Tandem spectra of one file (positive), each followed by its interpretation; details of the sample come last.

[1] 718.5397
184.072:56[C5H15NO4P+] 239.236:13[C16H31O+] 247.240:11[C18H31+] 265.252:16[C18H33O+] 575.503:23[C37H67O4+] 576.507:17[C33H71NO4P+] 577.518:100[C37H69O4+] 578.527:48[C33H73NO4P+] 579.530:10 716.592:11
Interpretation: Ion formula C39H77NO8P+; adduct and structure open. Class: Glycerophospholipids. Estimated probability 0.99. Elutes at 9.0 min.

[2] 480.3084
109.100:4[C8H13+] 122.102:4 135.118:7 155.010:5[C3H8O5P+] 215.995:4 216.063:4 308.293:23[C20H38NO+] 309.295:7 339.289:100[C21H39O3+] 340.293:32
Interpretation: [M+H]+ of LPE 18:1, C23H46NO7P (rule-based lipid annotation). Elutes at 6.6 min.

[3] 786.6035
104.112:2 184.073:100[C5H15NO4P+] 185.073:6 261.173:2 359.201:5[C25H27O2+] 533.323:3 601.505:2 603.536:8 707.456:2 786.598:4[C44H85NO8P+ precursor]
Interpretation: Lipid: PC 36:2 (C44H84NO8P, [M+H]+). Elutes at 9.9 min.

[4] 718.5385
97.101:8[C7H13+] 121.100:8[C9H13+] 184.073:58[C5H15NO4P+] 282.281:8 314.286:8 337.107:24 577.518:100[C37H69O4+] 578.523:55[C33H73NO4P+] 579.529:9 716.576:8
Interpretation: Ion formula C39H77NO8P+; adduct and structure open. Class: Glycerophospholipids. Estimated probability 1.00. Elutes at 8.5 min.

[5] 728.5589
155.008:5 184.073:100[C5H15NO4P+] 337.273:48[C21H37O3+] 338.281:9[C17H41NO3P+] 339.290:14[C21H39O3+] 363.289:6[C23H39O3+] 365.101:5 392.292:8 666.481:5[C38H69NO6P+ (loss of C3H10O)] 667.473:5
Interpretation: Ion formula C41H79NO7P+; adduct and structure open. Estimated probability 0.94. Elutes at 8.9 min.

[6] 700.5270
184.075:22[C12H10NO+] 263.235:10[C18H31O+] 279.266:10[C19H35O+] 337.273:100[C21H37O3+] 338.277:12 339.288:30[C21H39O3+] 355.067:9 359.031:12 371.108:8 559.514:12
Interpretation: Ion formula C39H75NO7P+; adduct and structure open. Estimated probability 0.99. Elutes at 9.7 min.

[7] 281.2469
91.053:46[C7H7+] 95.086:100[C7H11+] 105.070:79[C8H9+] 107.085:61[C8H11+] 109.101:86[C8H13+] 119.083:67 133.100:95[C10H13+] 147.116:54[C11H15+] 161.132:68 189.161:47
Interpretation: Ion formula C18H33O2+; adduct and structure open. Class: Fatty Acyls. Estimated probability 1.00. Elutes at 8.1 min.

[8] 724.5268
184.073:14[C5H15NO4P+] 203.180:26[C15H23+] 266.283:8[C18H36N+] 330.280:10 337.107:16 337.273:9[C21H37O3+] 361.275:100 362.280:29 364.261:33 583.515:10
Interpretation: Ion formula C41H75NO7P+; adduct and structure open. Class: Glycerophospholipids. Estimated probability 1.00. Elutes at 9.3 min.

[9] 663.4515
291.235:20 383.142:18[C22H24O4P+] 439.203:50[C26H32O4P+] 440.206:18 495.267:100[C30H40O4P+] 496.270:61[C30H41O4P+•] 551.331:73 552.329:26 607.391:41[C38H56O4P+ (loss of C4H8)] 663.451:15[C42H64O4P+ precursor]
Interpretation: Level 2: Tris(2,4-di-tert-butylphenyl)phosphate | C42H63O4P | [M+H]+ | c1c(C(C)(C)C)ccc(OP(=O)(Oc2ccc(C(C)(C)C)cc2C(C)(C)C)Oc2ccc(C(C)(C)C)cc2C(C)(C)C)c1C(C)(C)C. Elutes at 11.1 min.

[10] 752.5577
135.116:12[C10H15+] 184.073:28[C5H15NO4P+] 203.179:23[C15H23+] 294.312:11 361.274:100[C23H37O3+] 362.277:43 387.288:18[C25H39O3+] 389.254:10[C23H35NO4+•] 570.526:12[C38H68NO2+] 611.545:11
Interpretation: Ion formula C43H79NO7P+; adduct and structure open. Estimated probability 0.99. Elutes at 9.4 min.

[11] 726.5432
125.098:7 203.179:8[C15H23+] 226.145:6 292.300:7[C20H38N+] 305.282:8[C21H37O+] 337.276:100[C24H35N+•] 338.274:12 339.288:26[C21H39O3+] 390.279:21[C27H36NO+] 530.909:6
Interpretation: C41H77NO7P+; most likely C41H76NO7P as [M+H]+. No structure assigned. Estimated probability 1.00. Elutes at 10.0 min.

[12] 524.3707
104.105:8 155.007:6 184.073:100[C5H15NO4P+] 185.079:7 301.161:4 303.184:7 341.304:16[C21H41O3+] 342.304:8 506.358:11[C26H53NO6P+ (loss of H2O)] 524.372:13[C26H55NO7P+ precursor]
Interpretation: Ion formula C26H55NO7P+; adduct and structure open. Estimated probability 1.00. Elutes at 7.2 min.

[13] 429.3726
137.095:7[C9H13O+] 149.097:12 163.111:16[C11H15O+] 164.083:8 165.090:100[C10H13O2+] 177.091:25[C11H13O2+] 191.106:22[C12H15O2+] 205.120:15 219.137:9[C14H19O2+] 429.373:9[C29H49O2+ precursor]
Interpretation: Ion formula C29H49O2+; adduct and structure open. Estimated probability 0.98. Elutes at 10.5 min.
Possible structures for C29H48O2 [M+H]+ (probability): Cc1c(C)c2c(c(C)c1O)CCC(C)(C=CCC(C)CCCC(C)CCCC(C)C)O2, p=0.26 | other, p=0.74

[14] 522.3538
104.105:14 125.001:9 136.995:3 184.073:100[C5H15NO4P+] 185.076:8 258.105:5 339.290:5 340.304:3 504.344:5[C26H51NO6P+ (loss of H2O)] 522.351:11[C26H53NO7P+ precursor]
Interpretation: Fragments are those of a lysophosphatidylcholine. Mass fits LPC 18:1, C26H52NO7P, as [M+H]+. Double-bond position and branching are not determined. Elutes at 6.7 min.

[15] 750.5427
184.074:33 203.174:12 307.298:13[C21H39O+] 361.276:100[C26H35N+•] 362.278:21 387.287:21[C25H39O3+] 390.279:28[C27H36NO+] 392.287:16 606.551:25 611.534:12
Interpretation: Ion formula C43H77NO7P+; adduct and structure open. Estimated probability 1.00. Elutes at 9.4 min.

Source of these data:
Organism: Homo sapiens
MS platform: maXis
Method: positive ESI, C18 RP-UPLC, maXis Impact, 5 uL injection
Extract: methanol-water (4:1)
Material: breast milk
Clinical group: healthy
Repository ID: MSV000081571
